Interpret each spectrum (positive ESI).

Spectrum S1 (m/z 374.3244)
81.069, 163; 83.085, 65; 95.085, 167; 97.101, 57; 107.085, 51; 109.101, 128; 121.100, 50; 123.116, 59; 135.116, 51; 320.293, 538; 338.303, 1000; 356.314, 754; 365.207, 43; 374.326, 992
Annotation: Best ion formula, uncertain: C21H44NO4+. Confidence 0.65. Eluted at 339 s.
Assigned peaks: 81.069 = C6H9+; 83.085 = C6H11+; 95.085 = C7H11+; 97.101 = C7H13+; 107.085 = C8H11+; 109.101 = C8H13+; 121.100 = C9H13+; 123.116 = C9H15+; 135.116 = C10H15+; 320.293 = C21H38NO+ (3 H2O lost); 338.303 = C21H40NO2+ (2 H2O lost); 356.314 = C21H42NO3+ (H2O lost); 374.326 = C21H44NO4+ precursor

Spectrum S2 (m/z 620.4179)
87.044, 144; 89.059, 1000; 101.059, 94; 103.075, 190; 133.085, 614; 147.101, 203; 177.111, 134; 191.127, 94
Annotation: Ion C28H62NO13+, likely [M+NH4]+ of C28H58O13; structure open. Class: Organooxygen compounds. Confidence 0.97. Eluted at 340 s.
Assigned peaks: 87.044 = C4H7O2+; 89.059 = C4H9O2+; 101.059 = C5H9O2+; 103.075 = C5H11O2+; 133.085 = C6H13O3+; 147.101 = C7H15O3+; 177.111 = C8H17O4+; 191.127 = C9H19O4+

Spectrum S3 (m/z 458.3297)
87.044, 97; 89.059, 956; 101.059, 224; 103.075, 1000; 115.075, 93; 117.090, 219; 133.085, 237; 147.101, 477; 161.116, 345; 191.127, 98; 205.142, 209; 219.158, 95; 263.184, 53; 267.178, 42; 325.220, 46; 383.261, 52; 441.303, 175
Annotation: Ion C21H48NO9+, likely [M+NH4]+ of C21H44O9; structure open. Class: Organooxygen compounds. Confidence 0.92. Eluted at 336 s.
Assigned peaks: 87.044 = C4H7O2+; 89.059 = C4H9O2+; 101.059 = C5H9O2+; 103.075 = C5H11O2+; 115.075 = C6H11O2+; 117.090 = C6H13O2+; 133.085 = C6H13O3+; 147.101 = C7H15O3+; 161.116 = C8H17O3+; 191.127 = C9H19O4+; 205.142 = C10H21O4+; 219.158 = C11H23O4+; 267.178 = C12H27O6+; 325.220 = C15H33O7+; 383.261 = C18H39O8+ (C3H9NO lost); 441.303 = C21H45O9+ (NH3 lost)

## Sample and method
Source given for the study: environmental samples
Mass spectrometer: Q Exactive
Material: sea spray aerosol
Time: time point A
Setting: BEAST 2018 mesocosm experiment
Bloom: 2
Data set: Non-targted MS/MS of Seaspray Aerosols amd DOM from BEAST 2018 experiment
